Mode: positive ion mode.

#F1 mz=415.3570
1) Masse 59.0498, Int. 6 (C3H7O+)
2) Masse 81.0700, Int. 23 (C6H9+)
3) Masse 95.0854, Int. 8 (C7H11+)
4) Masse 97.1018, Int. 8 (C7H13+)
5) Masse 109.1006, Int. 8 (C8H13+)
6) Masse 115.9642, Int. 7
7) Masse 119.0858, Int. 8 (C9H11+)
8) Masse 147.1167, Int. 5 (C11H15+)
9) Masse 180.9926, Int. 6
10) Masse 280.1236, Int. 6
11) Masse 316.3815, Int. 5
12) Masse 397.3479, Int. 8 (C28H45O+ loss of H2O)
13) Masse 415.3575, Int. 100 (precursor)
Assignment: The ion is C28H47O2+. Class: Steroids and steroid derivatives. Confidence 0.98. Elutes at 538 s.
Structure candidates for C28H46O2 [M+H]+, most likely first: CC(CCC(C)C(C)(C)O)C1CCC2C3=CC=C4CC(O)CCC4(C)C3CCC21C, p=0.23 | 7-Ketocampesterol, CC(C)C(C)CCC(C)C1CCC2C3C(=O)C=C4CC(O)CCC4(C)C3CCC12C, p=0.06 | CC(C)C(C)C(=O)CC(C)C1CCC2C3CC=C4CC(O)CCC4(C)C3CCC12C, p=0.03 | none of these, p=0.68

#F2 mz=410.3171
1) Masse 69.0704, Int. 12 (C5H9+)
2) Masse 81.0702, Int. 36 (C6H9+)
3) Masse 93.0701, Int. 6 (C7H9+)
4) Masse 95.0857, Int. 23 (C7H11+)
5) Masse 107.0857, Int. 14 (C8H11+)
6) Masse 109.1013, Int. 21 (C8H13+)
7) Masse 113.0000, Int. 9
8) Masse 121.1012, Int. 14 (C9H13+)
9) Masse 123.1167, Int. 9 (C9H15+)
10) Masse 133.1013, Int. 5 (C10H13+)
11) Masse 135.1174, Int. 11 (C10H15+)
12) Masse 147.1169, Int. 6 (C11H15+)
13) Masse 149.1326, Int. 10 (C11H17+)
14) Masse 150.0677, Int. 16 (C9H10O2+•)
15) Masse 151.0757, Int. 100 (C9H11O2+)
16) Masse 152.0792, Int. 8
17) Masse 161.1327, Int. 6 (C12H17+)
18) Masse 165.0918, Int. 10 (C10H13O2+)
19) Masse 169.0265, Int. 10
20) Masse 189.0913, Int. 23 (C12H13O2+)
21) Masse 191.1068, Int. 40 (C12H15O2+)
22) Masse 203.1070, Int. 41 (C13H15O2+)
23) Masse 204.1104, Int. 11
24) Masse 205.1227, Int. 8 (C13H17O2+)
25) Masse 206.1304, Int. 7
26) Masse 217.1232, Int. 6 (C14H17O2+)
27) Masse 218.1302, Int. 6
28) Masse 410.3154, Int. 23 (precursor)
Assignment: The ion is best explained as C28H42O2+. Elutes at 547 s.

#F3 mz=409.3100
1) Masse 67.0547, Int. 5 (C5H7+)
2) Masse 69.0703, Int. 15 (C5H9+)
3) Masse 81.0701, Int. 42 (C6H9+)
4) Masse 83.0859, Int. 7 (C6H11+)
5) Masse 93.0696, Int. 6 (C7H9+)
6) Masse 95.0858, Int. 26 (C7H11+)
7) Masse 107.0854, Int. 7 (C8H11+)
8) Masse 109.1017, Int. 26 (C8H13+)
9) Masse 113.0000, Int. 25
10) Masse 119.0855, Int. 4 (C9H11+)
11) Masse 121.1013, Int. 6 (C9H13+)
12) Masse 123.1173, Int. 6 (C9H15+)
13) Masse 133.1017, Int. 5 (C10H13+)
14) Masse 135.1171, Int. 12 (C10H15+)
15) Masse 147.1164, Int. 6 (C11H15+)
16) Masse 151.0757, Int. 100 (C9H11O2+)
17) Masse 165.0915, Int. 21 (C10H13O2+)
18) Masse 169.0267, Int. 24
19) Masse 189.0914, Int. 20 (C12H13O2+)
20) Masse 191.1069, Int. 44 (C12H15O2+)
21) Masse 193.1220, Int. 4 (C12H17O2+)
22) Masse 203.1070, Int. 71 (C13H15O2+)
23) Masse 203.1799, Int. 7 (C15H23+)
24) Masse 205.1228, Int. 8 (C13H17O2+)
25) Masse 217.1236, Int. 13 (C14H17O2+)
26) Masse 273.1864, Int. 5 (C18H25O2+)
27) Masse 285.1848, Int. 5 (C19H25O2+)
28) Masse 409.3121, Int. 54 (precursor)
Assignment: The ion is C28H41O2+. Class: Prenol lipids. Confidence 0.99. Elutes at 549 s.
Structure candidates for C28H42O3 [M+H-H2O]+, most likely first: 13'-Hydroxy-gamma-tocotrienol, CC(=CCCC(C)=CCCC(C)=CCCC1(C)CCc2cc(O)c(C)c(C)c2O1)CO, p=0.11 | none of these, p=0.89

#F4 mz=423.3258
1) Masse 69.0703, Int. 4 (C5H9+)
2) Masse 81.0701, Int. 31 (C6H9+)
3) Masse 95.0855, Int. 14 (C7H11+)
4) Masse 107.0859, Int. 6 (C8H11+)
5) Masse 109.1014, Int. 7 (C8H13+)
6) Masse 123.1172, Int. 6 (C9H15+)
7) Masse 135.1172, Int. 6 (C10H15+)
8) Masse 137.1318, Int. 4 (C10H17+)
9) Masse 149.1329, Int. 4 (C11H17+)
10) Masse 165.0914, Int. 100 (C10H13O2+)
11) Masse 191.1062, Int. 6 (C12H15O2+)
12) Masse 203.1071, Int. 4 (C13H15O2+)
13) Masse 203.1806, Int. 3
14) Masse 205.1230, Int. 16 (C13H17O2+)
15) Masse 217.1213, Int. 4
16) Masse 295.8233, Int. 3
17) Masse 363.4106, Int. 3
18) Masse 423.3284, Int. 4 (precursor)
Assignment: The ion is C29H43O2+. Class: Prenol lipids. Confidence 1.00. Elutes at 562 s.
Structure candidates, most likely first: CC(C)=CCCC(C)=CC=CC(C)=CCCC1(C)CCc2c(C)c(O)c(C)c(C)c2O1 as [M+H]+, p=0.22 | Vatiquinone, CC(C)=CCCC(C)=CCCC(C)=CCCC(C)(O)CCC1=C(C)C(=O)C(C)=C(C)C1=O as [M+H-H2O]+, p=0.21 | none of these, p=0.57

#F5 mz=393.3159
1) Masse 57.0703, Int. 4 (C4H9+)
2) Masse 69.0701, Int. 28 (C5H9+)
3) Masse 83.0853, Int. 5 (C6H11+)
4) Masse 268.1821, Int. 51 (C19H24O+•)
5) Masse 293.8599, Int. 4
6) Masse 381.3563, Int. 4
7) Masse 393.3157, Int. 100 (precursor)
Assignment: The ion is C28H41O+. Class: Steroids and steroid derivatives. Confidence 0.91. Elutes at 573 s.
Structure candidates for C28H40O [M+H]+, most likely first: CC(C)C(C)C=CC(C)C1CC=C2C3=C(CCC21C)C1(C)CCC(=O)C=C1CC3 (in silico), p=0.10 | none of these, p=0.90

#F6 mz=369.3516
1) Masse 57.0703, Int. 16 (C4H9+)
2) Masse 67.0546, Int. 7 (C5H7+)
3) Masse 69.0703, Int. 9 (C5H9+)
4) Masse 71.0859, Int. 8 (C5H11+)
5) Masse 81.0701, Int. 37 (C6H9+)
6) Masse 83.0858, Int. 20 (C6H11+)
7) Masse 93.0699, Int. 10 (C7H9+)
8) Masse 95.0857, Int. 54 (C7H11+)
9) Masse 97.1012, Int. 19 (C7H13+)
10) Masse 105.0702, Int. 19 (C8H9+)
11) Masse 107.0856, Int. 27 (C8H11+)
12) Masse 109.1012, Int. 47 (C8H13+)
13) Masse 111.1168, Int. 13 (C8H15+)
14) Masse 121.1013, Int. 24 (C9H13+)
15) Masse 123.1167, Int. 14 (C9H15+)
16) Masse 133.1010, Int. 22 (C10H13+)
17) Masse 135.1169, Int. 36 (C10H15+)
18) Masse 147.1170, Int. 76 (C11H15+)
19) Masse 149.1327, Int. 9 (C11H17+)
20) Masse 159.1177, Int. 7 (C12H15+)
21) Masse 161.1325, Int. 54 (C12H17+)
22) Masse 163.1482, Int. 9 (C12H19+)
23) Masse 175.1485, Int. 20 (C13H19+)
24) Masse 189.1642, Int. 10 (C14H21+)
25) Masse 203.1796, Int. 8 (C15H23+)
26) Masse 229.1961, Int. 7 (C17H25+)
27) Masse 243.2116, Int. 15 (C18H27+)
28) Masse 369.3524, Int. 100 (precursor)
Assignment: The ion is C27H45+. Class: Steroids and steroid derivatives. Confidence 1.00. Elutes at 604 s.

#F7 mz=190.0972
1) Masse 80.9482, Int. 10
2) Masse 107.0602, Int. 10 (C6H7N2+ loss of C4H5NO)
3) Masse 108.0556, Int. 7 (C5H6N3+ loss of C5H6O)
4) Masse 108.0808, Int. 3 (C7H10N+ loss of C3H2N2O)
5) Masse 109.0761, Int. 3 (C6H9N2+ loss of C4H3NO)
6) Masse 122.0717, Int. 2 (C6H8N3+ loss of C4H4O)
7) Masse 132.0553, Int. 2 (C7H6N3+ loss of C3H6O)
8) Masse 132.0813, Int. 2 (C9H10N+ loss of CH2N2O)
9) Masse 145.0767, Int. 2 (C9H9N2+ loss of CH3NO)
10) Masse 147.0915, Int. 3 (C9H11N2+ loss of HNCO)
11) Masse 148.0868, Int. 32 (C8H10N3+ loss of C2H2O)
12) Masse 149.0709, Int. 12 (C8H9N2O+ loss of C2H3N)
13) Masse 149.0824, Int. 19
14) Masse 149.0936, Int. 2
15) Masse 149.1075, Int. 8
16) Masse 150.0670, Int. 3 (C7H8N3O+ loss of C3H4)
17) Masse 150.1026, Int. 2
18) Masse 150.1147, Int. 3
19) Masse 151.1105, Int. 2
20) Masse 162.1027, Int. 5 (C9H12N3+ loss of CO)
21) Masse 163.1231, Int. 2
22) Masse 172.0868, Int. 26 (C10H10N3+ loss of H2O)
23) Masse 173.0699, Int. 2
24) Masse 173.0818, Int. 14
25) Masse 173.1077, Int. 6
26) Masse 174.1018, Int. 2
27) Masse 175.1104, Int. 3
28) Masse 190.0974, Int. 100 (precursor)
Assignment: The ion is C10H12N3O+. Confidence 1.00. Elutes at 705 s.

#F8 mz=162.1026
1) Masse 70.9420, Int. 1
2) Masse 80.0496, Int. 1 (C5H6N+ loss of C4H6N2)
3) Masse 94.0652, Int. 1 (C6H8N+ loss of C3H4N2)
4) Masse 95.0605, Int. 1 (C5H7N2+ loss of C4H5N)
5) Masse 111.9682, Int. 1
6) Masse 120.0555, Int. 1 (C6H6N3+ loss of C3H6)
7) Masse 120.0808, Int. 1 (C8H10N+ loss of CH2N2)
8) Masse 121.0762, Int. 4 (C7H9N2+ loss of C2H3N)
9) Masse 122.0712, Int. 2 (C6H8N3+ loss of C3H4)
10) Masse 122.0841, Int. 1 (C7H10N2+•)
11) Masse 123.0791, Int. 1 (C6H9N3+•)
12) Masse 129.9786, Int. 1
13) Masse 135.0916, Int. 2 (C8H11N2+ loss of HCN)
14) Masse 136.0868, Int. 1 (C7H10N3+ loss of C2H2)
15) Masse 145.0760, Int. 1 (C9H9N2+ loss of NH3)
16) Masse 146.0713, Int. 1 (C8H8N3+ loss of CH4)
17) Masse 147.0791, Int. 1 (C8H9N3+•)
18) Masse 162.1026, Int. 100 (precursor)
Assignment: The ion is C9H12N3+. Confidence 1.00. Elutes at 707 s.

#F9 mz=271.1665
1) Masse 124.0872, Int. 35 (C6H10N3+)
2) Masse 148.0873, Int. 28 (C8H10N3+)
3) Masse 189.1139, Int. 15 (C10H13N4+ loss of C4H6N2)
4) Masse 208.8830, Int. 7
5) Masse 213.1141, Int. 6 (C12H13N4+ loss of C2H6N2)
6) Masse 219.8869, Int. 4
7) Masse 220.8856, Int. 20
8) Masse 222.1051, Int. 4
9) Masse 230.1403, Int. 22 (C12H16N5+ loss of C2H3N)
10) Masse 230.8756, Int. 4
11) Masse 247.8752, Int. 4
12) Masse 248.8795, Int. 23
13) Masse 271.1673, Int. 100 (precursor)
Assignment: The ion is C14H19N6+. Another ion of the same compound would help confirm this. Confidence 0.96. Elutes at 709 s.

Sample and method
Organism or sample type: Mus musculus
Instrument: Q Exactive
Preparation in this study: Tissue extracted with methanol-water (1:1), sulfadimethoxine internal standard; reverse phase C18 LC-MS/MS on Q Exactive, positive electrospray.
Run details: method: reverse phase C18, positive ESI, Q Exactive; extract: methanol-water (1:1); material: caecum
Dataset: ABX 3D Mouse Plates 1-16
